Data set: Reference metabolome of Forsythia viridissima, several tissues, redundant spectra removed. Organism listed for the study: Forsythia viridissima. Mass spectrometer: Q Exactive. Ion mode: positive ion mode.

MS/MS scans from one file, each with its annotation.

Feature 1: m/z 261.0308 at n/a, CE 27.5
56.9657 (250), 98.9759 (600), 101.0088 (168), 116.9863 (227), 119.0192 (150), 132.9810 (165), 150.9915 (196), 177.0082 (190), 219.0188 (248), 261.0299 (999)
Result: Unassigned.

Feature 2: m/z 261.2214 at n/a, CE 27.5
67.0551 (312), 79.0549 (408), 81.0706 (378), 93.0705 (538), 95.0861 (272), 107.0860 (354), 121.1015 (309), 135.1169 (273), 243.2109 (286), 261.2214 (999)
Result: Composition C18H29O+; not identified further. Estimated probability 1.00.
Fragment ions: 261.2214 C18H29O+ precursor; 243.2109 C18H27+ (H2O lost); 135.1169 C10H15+; 121.1015 C9H13+; 107.0860 C8H11+; 95.0861 C7H11+; 93.0705 C7H9+; 81.0706 C6H9+; 79.0549 C6H7+; 67.0551 C5H7+

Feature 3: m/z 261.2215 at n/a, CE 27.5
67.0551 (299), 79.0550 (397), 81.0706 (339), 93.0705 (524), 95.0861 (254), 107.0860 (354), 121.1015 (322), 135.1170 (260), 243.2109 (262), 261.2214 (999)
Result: Composition C18H29O+; not identified further. Estimated probability 1.00.
Fragment ions: 261.2214 C18H29O+ precursor; 243.2109 C18H27+ (H2O lost); 135.1170 C10H15+; 121.1015 C9H13+; 107.0860 C8H11+; 95.0861 C7H11+; 93.0705 C7H9+; 81.0706 C6H9+; 79.0550 C6H7+; 67.0551 C5H7+

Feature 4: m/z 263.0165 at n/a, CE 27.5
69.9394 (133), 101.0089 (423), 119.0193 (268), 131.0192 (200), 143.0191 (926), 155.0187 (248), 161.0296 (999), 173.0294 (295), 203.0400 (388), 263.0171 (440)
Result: Not annotated.

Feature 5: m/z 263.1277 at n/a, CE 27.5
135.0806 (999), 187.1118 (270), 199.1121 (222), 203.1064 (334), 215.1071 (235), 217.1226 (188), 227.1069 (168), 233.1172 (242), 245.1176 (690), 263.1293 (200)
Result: Composition C15H19O4+; not identified further. Estimated probability 1.00.
Fragment ions: 263.1293 C15H19O4+ precursor; 245.1176 C15H17O3+ (H2O lost); 233.1172 C14H17O3+ (CH2O lost); 227.1069 C15H15O2+ (2 H2O lost); 217.1226 C14H17O2+ (CH2O2 lost); 215.1071 C14H15O2+ (CH4O2 lost); 203.1064 C13H15O2+ (C2H4O2 lost); 199.1121 C14H15O+ (CH2O2 + H2O lost); 187.1118 C13H15O+ (C2H4O3 lost); 135.0806 C9H11O+

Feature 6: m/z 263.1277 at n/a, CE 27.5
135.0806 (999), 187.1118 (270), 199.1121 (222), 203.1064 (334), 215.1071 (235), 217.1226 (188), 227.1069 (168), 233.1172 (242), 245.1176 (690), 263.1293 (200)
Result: Composition C15H19O4+; not identified further. Estimated probability 1.00.
Fragment ions: 263.1293 C15H19O4+ precursor; 245.1176 C15H17O3+ (H2O lost); 233.1172 C14H17O3+ (CH2O lost); 227.1069 C15H15O2+ (2 H2O lost); 217.1226 C14H17O2+ (CH2O2 lost); 215.1071 C14H15O2+ (CH4O2 lost); 203.1064 C13H15O2+ (C2H4O2 lost); 199.1121 C14H15O+ (CH2O2 + H2O lost); 187.1118 C13H15O+ (C2H4O3 lost); 135.0806 C9H11O+

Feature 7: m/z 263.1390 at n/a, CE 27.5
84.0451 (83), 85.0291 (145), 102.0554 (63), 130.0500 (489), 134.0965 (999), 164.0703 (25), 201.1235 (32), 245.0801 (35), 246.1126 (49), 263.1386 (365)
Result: Composition C14H19N2O3+; not identified further. Class: Carboxylic acids and derivatives. Estimated probability 0.98.
Fragment ions: 263.1386 C14H19N2O3+ precursor; 246.1126 C14H16NO3+ (NH3 lost); 134.0965 C9H12N+; 130.0500 C5H8NO3+; 102.0554 C4H8NO2+; 85.0291 C4H5O2+; 84.0451 C4H6NO+

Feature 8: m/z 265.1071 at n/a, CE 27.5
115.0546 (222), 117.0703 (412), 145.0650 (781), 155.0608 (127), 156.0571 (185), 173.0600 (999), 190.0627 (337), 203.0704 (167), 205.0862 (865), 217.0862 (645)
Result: Composition C14H17O5+; not identified further. Estimated probability 1.00.
Fragment ions: 217.0862 C13H13O3+ (CH4O2 lost); 205.0862 C12H13O3+ (C2H4O2 lost); 203.0704 C12H11O3+ (C2H6O2 lost); 190.0627 C11H10O3+•; 173.0600 C11H9O2+ (C3H8O3 lost); 156.0571 C11H8O+•; 145.0650 C10H9O+; 117.0703 C9H9+; 115.0546 C9H7+

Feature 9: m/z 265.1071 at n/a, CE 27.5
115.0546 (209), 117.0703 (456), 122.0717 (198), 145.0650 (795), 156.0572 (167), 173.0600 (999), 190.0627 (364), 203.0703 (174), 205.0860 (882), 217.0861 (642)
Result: Composition C14H17O5+; not identified further. Estimated probability 1.00.
Fragment ions: 217.0861 C13H13O3+ (CH4O2 lost); 205.0860 C12H13O3+ (C2H4O2 lost); 203.0703 C12H11O3+ (C2H6O2 lost); 190.0627 C11H10O3+•; 173.0600 C11H9O2+ (C3H8O3 lost); 156.0572 C11H8O+•; 145.0650 C10H9O+; 117.0703 C9H9+; 115.0546 C9H7+

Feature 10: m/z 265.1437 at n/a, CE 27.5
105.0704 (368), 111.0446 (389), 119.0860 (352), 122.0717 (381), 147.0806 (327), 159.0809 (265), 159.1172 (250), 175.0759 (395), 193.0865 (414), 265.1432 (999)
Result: Composition C15H21O4+; not identified further. Estimated probability 1.00.
Fragment ions: 265.1432 C15H21O4+ precursor; 193.0865 C11H13O3+ (C4H8O lost); 175.0759 C11H11O2+ (C4H10O2 lost); 159.1172 C12H15+; 159.0809 C11H11O+; 147.0806 C10H11O+; 119.0860 C9H11+; 111.0446 C6H7O2+; 105.0704 C8H9+

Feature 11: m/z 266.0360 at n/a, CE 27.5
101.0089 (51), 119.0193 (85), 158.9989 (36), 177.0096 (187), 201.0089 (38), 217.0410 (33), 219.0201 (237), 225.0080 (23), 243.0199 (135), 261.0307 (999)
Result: Unknown.

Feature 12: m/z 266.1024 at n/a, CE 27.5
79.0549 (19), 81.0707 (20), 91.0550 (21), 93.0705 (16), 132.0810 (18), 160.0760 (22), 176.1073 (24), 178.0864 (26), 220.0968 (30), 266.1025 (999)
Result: Ion C13H16NO5+, likely [M+H]+ of C13H15NO5; structure open. Estimated probability 0.72.
Fragment ions: 266.1025 C13H16NO5+ precursor; 220.0968 C12H14NO3+ (CH2O2 lost); 178.0864 C10H12NO2+ (C3H4O3 lost); 176.1073 C11H14NO+ (C2H2O4 lost); 160.0760 C10H10NO+; 132.0810 C9H10N+; 93.0705 C7H9+; 91.0550 C7H7+; 81.0707 C6H9+; 79.0549 C6H7+
Structure candidates for C13H15NO5 [M+H]+, most likely first: CC12C=CC3(O1)C(C(=O)N1CCCOC13)C2C(=O)O, p=0.30; O=C1OC23CC4OC4C(ON4CCCCC42)C32OC12, p=0.26; CCC1(O)C(=O)OCC2=C1C=C1C(=O)CCN1C2O, p=0.04; none of these, p=0.40
